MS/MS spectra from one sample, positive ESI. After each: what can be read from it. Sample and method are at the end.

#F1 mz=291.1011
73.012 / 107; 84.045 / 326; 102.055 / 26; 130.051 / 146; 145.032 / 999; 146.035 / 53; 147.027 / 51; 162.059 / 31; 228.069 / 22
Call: [M+H]+, C11H18N2O5S, C=CCSCC(NC(=O)CCC(N)C(=O)O)C(=O)O, Glutamyl-S-allylcysteine [level 2]. Eluted at 40 s.
Fragment ions: 228.069 C10H14NO3S+ | 162.059 C6H12NO2S+ | 145.032 C6H9O2S+ | 130.051 C5H8NO3+ | 84.045 C4H6NO+ | 73.012 C3H5S+

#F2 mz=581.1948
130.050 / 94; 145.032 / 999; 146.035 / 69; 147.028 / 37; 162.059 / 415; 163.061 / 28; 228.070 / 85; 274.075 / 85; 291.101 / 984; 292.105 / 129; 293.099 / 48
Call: The ion is C22H37N4O10S2+. Eluted at 42 s.
Fragment ions: 228.070 C10H14NO3S+ | 162.059 C6H12NO2S+ | 145.032 C6H9O2S+ | 130.050 C5H8NO3+

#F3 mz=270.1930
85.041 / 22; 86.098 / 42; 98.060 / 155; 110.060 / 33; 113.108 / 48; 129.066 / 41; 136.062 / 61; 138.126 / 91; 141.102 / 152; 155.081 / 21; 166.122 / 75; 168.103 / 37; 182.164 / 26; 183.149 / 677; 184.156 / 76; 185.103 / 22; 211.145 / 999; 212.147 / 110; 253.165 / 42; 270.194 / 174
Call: Ion C12H24N5O2+, likely [M+H]+ of C12H23N5O2; structure open. Eluted at 43 s.
Candidates for C12H23N5O2 [M+H]+, with the chance of each: cyclo(L-Leu-Arg), CC(C)CC1NC(=O)C(CCCNC(=N)N)NC1=O 0.44 | CCC(C)C1NC(=O)C(CCCNC(=N)N)NC1=O (in silico) 0.07 | none of these 0.49
Fragment ions: 270.194 C12H24N5O2+ precursor | 253.165 C12H21N4O2+ | 211.145 C11H19N2O2+ | 184.156 C8H18N5+ | 183.149 C10H19N2O+ | 166.122 C10H16NO+ | 141.102 C7H13N2O+ | 136.062 C5H6N5+ | 129.066 C5H9N2O2+ | 113.108 C6H13N2+ | 98.060 C5H8NO+ | 86.098 C5H12N+

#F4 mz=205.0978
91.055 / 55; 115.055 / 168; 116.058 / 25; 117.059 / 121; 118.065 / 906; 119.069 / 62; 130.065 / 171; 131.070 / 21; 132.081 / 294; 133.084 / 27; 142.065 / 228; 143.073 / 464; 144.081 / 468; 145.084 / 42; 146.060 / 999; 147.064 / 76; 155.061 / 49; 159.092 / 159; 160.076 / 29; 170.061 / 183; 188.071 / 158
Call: C11H12N2O2, seen as [M+H]+. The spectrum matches Tryptophan, NC(Cc1c[nH]c2ccccc12)C(=O)O (MSI level 2). Eluted at 49 s.
Fragment ions: 188.071 C11H10NO2+ | 170.061 C11H8NO+ | 159.092 C10H11N2+ tryptophan immonium | 146.060 C9H8NO+ | 144.081 C10H10N+ | 142.065 C10H8N+ | 132.081 C9H10N+ | 130.065 C9H8N+ indolylmethyl (quinolinium) | 118.065 C8H8N+ | 115.055 C9H7+ | 91.055 C7H7+

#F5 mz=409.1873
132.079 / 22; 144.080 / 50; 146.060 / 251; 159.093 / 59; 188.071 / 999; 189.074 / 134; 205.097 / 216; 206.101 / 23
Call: The ion is C22H25N4O4+. Eluted at 51 s.
Candidates for C11H12N2O2 [2M+H]+, with the chance of each: Tryptophan, NC(Cc1c[nH]c2ccccc12)C(=O)O 0.30 | none of these 0.70
Fragment ions: 205.097 C11H13N2O2+ | 188.071 C11H10NO2+ | 159.093 C10H11N2+ | 146.060 C9H8NO+ | 144.080 C10H10N+

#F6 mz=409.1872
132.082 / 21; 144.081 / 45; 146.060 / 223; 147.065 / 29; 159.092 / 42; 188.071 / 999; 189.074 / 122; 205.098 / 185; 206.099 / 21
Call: The ion is C22H25N4O4+. Eluted at 52 s.
Candidates for C11H12N2O2 [2M+H]+, with the chance of each: Tryptophan, NC(Cc1c[nH]c2ccccc12)C(=O)O 0.30 | none of these 0.70
Fragment ions: 205.098 C11H13N2O2+ | 188.071 C11H10NO2+ | 159.092 C10H11N2+ | 146.060 C9H8NO+ | 144.081 C10H10N+

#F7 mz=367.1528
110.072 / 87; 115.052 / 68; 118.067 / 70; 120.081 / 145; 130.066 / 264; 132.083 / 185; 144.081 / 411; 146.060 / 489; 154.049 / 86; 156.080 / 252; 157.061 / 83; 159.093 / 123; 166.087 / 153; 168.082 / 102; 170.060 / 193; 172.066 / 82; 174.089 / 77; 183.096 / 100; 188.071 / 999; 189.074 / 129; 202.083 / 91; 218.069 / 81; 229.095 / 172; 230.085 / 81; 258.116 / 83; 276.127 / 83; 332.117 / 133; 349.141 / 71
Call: [M+H]+ of C17H22N2O7. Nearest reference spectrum 1-beta-D-Glucopyranosyl-L-tryptophan, NC(Cc1cn(C2OC(CO)C(O)C(O)C2O)c2ccccc12)C(=O)O; the fit is partial, so an isomer is as likely. Eluted at 52 s.
Fragment ions: 188.071 C11H10NO2+ | 170.060 C11H8NO+ | 168.082 C12H10N+ | 159.093 C10H11N2+ | 156.080 C11H10N+ | 154.049 C7H8NO3+ | 146.060 C9H8NO+ | 144.081 C10H10N+ | 132.083 C9H10N+ | 130.066 C9H8N+

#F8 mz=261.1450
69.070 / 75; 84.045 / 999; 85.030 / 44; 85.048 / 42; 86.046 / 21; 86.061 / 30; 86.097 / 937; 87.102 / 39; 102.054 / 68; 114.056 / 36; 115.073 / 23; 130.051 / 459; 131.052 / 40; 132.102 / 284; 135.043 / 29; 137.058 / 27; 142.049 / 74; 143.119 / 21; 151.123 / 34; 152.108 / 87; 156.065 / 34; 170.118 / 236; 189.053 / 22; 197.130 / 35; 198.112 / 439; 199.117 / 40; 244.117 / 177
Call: [M+H]+ of C11H20N2O5: gamma-Glutamylleucine, CC(C)CC(NC(=O)CCC(N)C(=O)O)C(=O)O, or an isomer much like it. Likely class: Carboxylic acids and derivatives. Eluted at 53 s.
Candidates for C11H20N2O5 [M+H]+, with the chance of each: gamma-Glutamylleucine, CC(C)CC(NC(=O)CCC(N)C(=O)O)C(=O)O 0.47 | gamma-Glu-Ile, CCC(C)C(NC(=O)CCC(N)C(=O)O)C(=O)O 0.05 | CC(C)CC(NC(CCC(N)=O)C(=O)O)C(=O)O 0.04 | Glu-Leu, CC(C)CC(NC(=O)C(N)CCC(=O)O)C(=O)O 0.03 | none of these 0.41
Fragment ions: 244.117 C11H18NO5+ | 198.112 C10H16NO3+ | 170.118 C9H16NO2+ | 152.108 C9H14NO+ | 142.049 C6H8NO3+ | 132.102 C6H14NO2+ | 130.051 C5H8NO3+ | 102.054 C4H8NO2+ | 86.097 C5H12N+ | 85.030 C4H5O2+ | 84.045 C4H6NO+ | 69.070 C5H9+

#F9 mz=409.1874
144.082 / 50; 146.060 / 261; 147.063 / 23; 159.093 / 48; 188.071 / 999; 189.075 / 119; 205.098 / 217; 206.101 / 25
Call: The ion is C22H25N4O4+. Eluted at 56 s.
Candidates for C11H12N2O2 [2M+H]+, with the chance of each: Tryptophan, NC(Cc1c[nH]c2ccccc12)C(=O)O 0.30 | none of these 0.70
Fragment ions: 205.098 C11H13N2O2+ | 188.071 C11H10NO2+ | 159.093 C10H11N2+ | 146.060 C9H8NO+ | 144.082 C10H10N+

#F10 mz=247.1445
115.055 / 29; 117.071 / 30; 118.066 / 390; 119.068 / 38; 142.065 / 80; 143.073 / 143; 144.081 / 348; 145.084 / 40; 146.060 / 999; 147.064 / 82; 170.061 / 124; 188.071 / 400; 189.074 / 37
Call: The ion is C14H19N2O2+. Eluted at 70 s.
Fragment ions: 188.071 C11H10NO2+ | 170.061 C11H8NO+ | 146.060 C9H8NO+ | 144.081 C10H10N+ | 142.065 C10H8N+ | 118.066 C8H8N+

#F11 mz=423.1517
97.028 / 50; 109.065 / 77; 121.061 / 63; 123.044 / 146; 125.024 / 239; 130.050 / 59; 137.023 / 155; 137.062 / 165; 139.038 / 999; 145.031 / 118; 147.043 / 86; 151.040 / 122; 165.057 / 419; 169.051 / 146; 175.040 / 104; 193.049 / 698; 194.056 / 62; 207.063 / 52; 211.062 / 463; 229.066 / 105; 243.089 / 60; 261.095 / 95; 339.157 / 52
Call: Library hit: lamalbid; C17H26O12; [M+H]+; C1=C(C(=O)OC)C2C(O)C(O)C(C)(O)C2C(OC2OC(CO)C(O)C(O)C2O)O1. A positional isomer or stereoisomer could give the same spectrum. Eluted at 70 s.
Fragment ions: 261.095 C11H17O7+ | 211.062 C10H11O5+ | 193.049 C10H9O4+ | 175.040 C10H7O3+ | 169.051 C8H9O4+ | 151.040 C8H7O3+ | 147.043 C9H7O2+ | 139.038 C7H7O3+ | 137.023 C7H5O3+ | 125.024 C6H5O3+ | 123.044 C7H7O2+ | 109.065 C7H9O+ | 97.028 C5H5O2+

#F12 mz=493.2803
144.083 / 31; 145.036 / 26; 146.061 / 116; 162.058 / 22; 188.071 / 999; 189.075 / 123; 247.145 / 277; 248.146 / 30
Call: The ion is C28H37N4O4+. Eluted at 72 s.
Candidates, with the chance of each: Hypaphorine, C[N+](C)(C)C(Cc1c[nH]c2ccccc12)C(=O)O as [2M+H]+ 0.30 | 3-(1H-indol-3-yl)-2-(propylamino)propanoic acid, CCCNC(Cc1c[nH]c2ccccc12)C(=O)O as [2M+H]+ 0.20 | 3-(1H-indol-3-yl)-2-(propan-2-ylamino)propanoic acid, CC(C)NC(Cc1c[nH]c2ccccc12)C(=O)O as [2M+H]+ 0.08 | 3-(1H-indol-3-yl)-3-(propan-2-ylamino)propanoic acid, CC(C)NC(CC(=O)O)c1c[nH]c2ccccc12 as [2M+H]+ 0.03 | none of these 0.39
Fragment ions: 247.145 C14H19N2O2+ | 188.071 C11H10NO2+ | 146.061 C9H8NO+

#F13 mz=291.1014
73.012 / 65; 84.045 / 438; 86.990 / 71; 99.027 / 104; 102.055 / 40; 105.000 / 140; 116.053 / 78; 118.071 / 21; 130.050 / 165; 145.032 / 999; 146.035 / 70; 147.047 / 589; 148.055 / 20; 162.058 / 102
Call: The ion is C11H19N2O5S+. Eluted at 74 s.
Fragment ions: 162.058 C6H12NO2S+ | 147.047 C6H11O2S+ | 145.032 C6H9O2S+ | 130.050 C5H8NO3+ | 116.053 C5H10NS+ | 105.000 C3H5O2S+ | 102.055 C4H8NO2+ | 99.027 C5H7S+ | 86.990 C3H3OS+ | 84.045 C4H6NO+ | 73.012 C3H5S+

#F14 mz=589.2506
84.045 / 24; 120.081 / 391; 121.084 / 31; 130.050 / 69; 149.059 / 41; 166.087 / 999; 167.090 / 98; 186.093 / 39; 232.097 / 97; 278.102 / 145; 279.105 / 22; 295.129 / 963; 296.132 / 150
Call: The ion is C28H37N4O10+. Likely class: Carboxylic acids and derivatives. Eluted at 86 s.
Fragment ions: 295.129 C14H19N2O5+ | 278.102 C14H16NO5+ | 232.097 C13H14NO3+ | 166.087 C9H12NO2+ | 149.059 C9H9O2+ | 130.050 C5H8NO3+ | 120.081 C8H10N+

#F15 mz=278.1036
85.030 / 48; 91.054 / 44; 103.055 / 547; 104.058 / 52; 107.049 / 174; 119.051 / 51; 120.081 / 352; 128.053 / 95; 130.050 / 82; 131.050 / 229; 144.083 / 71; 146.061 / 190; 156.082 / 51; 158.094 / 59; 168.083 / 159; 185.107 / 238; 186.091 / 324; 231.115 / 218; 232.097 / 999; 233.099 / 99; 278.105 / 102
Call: Ion C14H16NO5+, likely [M+H]+ of C14H15NO5; structure open. Eluted at 86 s.
Candidates, with the chance of each: O=C(O)C1CCC(=O)N1C(Cc1ccccc1)C(=O)O as [M+H]+ (in silico) 0.15 | O=C(O)C1CC(=O)N(C(Cc2ccccc2)C(=O)O)C1 as [M+H]+ 0.08 | 2-[[(1R)-1-carboxy-2-phenylethyl]amino]pentanedioic acid, O=C(O)CCC(NC(Cc1ccccc1)C(=O)O)C(=O)O as [M+H-H2O]+ 0.03 | none of these 0.74
Fragment ions: 278.105 C14H16NO5+ precursor | 232.097 C13H14NO3+ | 186.091 C12H12NO+ | 156.082 C11H10N+ | 146.061 C9H8NO+ | 131.050 C9H7O+ | 130.050 C5H8NO3+ | 120.081 C8H10N+ | 119.051 C8H7O+ | 107.049 C7H7O+ | 103.055 C8H7+ | 91.054 C7H7+

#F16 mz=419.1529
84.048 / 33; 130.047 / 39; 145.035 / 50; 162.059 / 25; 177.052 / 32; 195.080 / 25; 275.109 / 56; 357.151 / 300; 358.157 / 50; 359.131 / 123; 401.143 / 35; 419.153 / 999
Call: Ion C16H28NaO11+, likely [M+Na]+ of C16H28O11; structure open. Eluted at 101 s.
Candidates for C16H28O11 [M+Na]+, with the chance of each: CC(O)C(C)OC1OC(COC(=O)CC(C)(O)CC(=O)O)C(O)C(O)C1O (in silico) 0.10 | none of these 0.90
Fragment ions: 419.153 C16H28NaO11+ precursor | 401.143 C16H26NaO10+ | 359.131 C14H24NaO9+ | 357.151 C15H26NaO8+ | 275.109 C10H20NaO7+ | 177.052 C8H10NaO3+

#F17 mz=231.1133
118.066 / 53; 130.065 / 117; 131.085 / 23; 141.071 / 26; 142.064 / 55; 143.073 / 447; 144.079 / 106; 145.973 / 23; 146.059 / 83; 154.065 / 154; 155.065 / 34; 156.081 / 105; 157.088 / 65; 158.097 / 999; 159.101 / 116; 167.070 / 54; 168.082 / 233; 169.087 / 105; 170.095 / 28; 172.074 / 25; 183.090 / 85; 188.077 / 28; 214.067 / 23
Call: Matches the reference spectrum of Tetrahydroharman-3-carboxylic acid. Formula C13H14N2O2, ion [M+H]+, structure c12ccccc1[nH]c1c2CC(C(=O)O)NC1C. No standard was run, so an isomer is possible. Eluted at 106 s.
Fragment ions: 170.095 C12H12N+ | 168.082 C12H10N+ | 158.097 C11H12N+ | 156.081 C11H10N+ | 154.065 C11H8N+ | 146.059 C9H8NO+ | 130.065 C9H8N+ indolylmethyl (quinolinium) | 118.066 C8H8N+

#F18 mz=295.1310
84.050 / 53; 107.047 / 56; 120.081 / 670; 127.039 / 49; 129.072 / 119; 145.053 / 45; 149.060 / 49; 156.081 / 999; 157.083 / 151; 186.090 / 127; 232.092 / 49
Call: Not annotated. Eluted at 111 s.

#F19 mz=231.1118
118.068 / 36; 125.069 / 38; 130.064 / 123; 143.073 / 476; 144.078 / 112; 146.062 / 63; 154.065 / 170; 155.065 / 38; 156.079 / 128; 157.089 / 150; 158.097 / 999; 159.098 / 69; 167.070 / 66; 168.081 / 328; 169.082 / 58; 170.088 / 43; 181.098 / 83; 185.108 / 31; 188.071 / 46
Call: Level 2: Tetrahydroharman-3-carboxylic acid | C13H14N2O2 | [M+H]+ | c12ccccc1c1c([nH]2)C(C)NC(C(=O)O)C1. Eluted at 153 s.
Fragment ions: 188.071 C11H10NO2+ | 168.081 C12H10N+ | 158.097 C11H12N+ | 154.065 C11H8N+ | 146.062 C9H8NO+

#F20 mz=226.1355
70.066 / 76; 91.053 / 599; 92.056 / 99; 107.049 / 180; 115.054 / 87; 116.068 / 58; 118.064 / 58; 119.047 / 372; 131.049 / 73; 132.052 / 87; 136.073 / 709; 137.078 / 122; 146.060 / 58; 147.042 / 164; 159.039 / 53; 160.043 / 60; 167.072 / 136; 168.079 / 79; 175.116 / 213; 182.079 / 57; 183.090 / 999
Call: No confident match or formula. Eluted at 168 s.

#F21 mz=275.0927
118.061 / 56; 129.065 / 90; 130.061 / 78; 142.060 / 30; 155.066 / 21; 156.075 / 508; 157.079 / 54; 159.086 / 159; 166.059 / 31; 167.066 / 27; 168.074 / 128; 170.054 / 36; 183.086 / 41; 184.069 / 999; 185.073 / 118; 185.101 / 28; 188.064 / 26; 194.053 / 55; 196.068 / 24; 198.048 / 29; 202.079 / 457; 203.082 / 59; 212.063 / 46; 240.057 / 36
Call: Not annotated. Eluted at 186 s.

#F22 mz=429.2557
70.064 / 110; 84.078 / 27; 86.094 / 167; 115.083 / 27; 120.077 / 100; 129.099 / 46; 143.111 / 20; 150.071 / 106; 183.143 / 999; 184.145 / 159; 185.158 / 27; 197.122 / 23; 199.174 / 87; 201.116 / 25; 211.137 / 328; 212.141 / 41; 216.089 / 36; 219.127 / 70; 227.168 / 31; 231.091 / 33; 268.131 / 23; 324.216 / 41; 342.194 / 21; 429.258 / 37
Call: Unknown. Eluted at 190 s.

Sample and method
Source given for the study: food metagenome
Mass spectrometer: maXis
Material: Hummus
Food category: food_source_plant
Extract: ethanol-water (19:1)
Setting: solid material, frozen
Method: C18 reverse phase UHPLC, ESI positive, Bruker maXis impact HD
Dataset: GFOP - Food - Beverage - Data set 1
MassIVE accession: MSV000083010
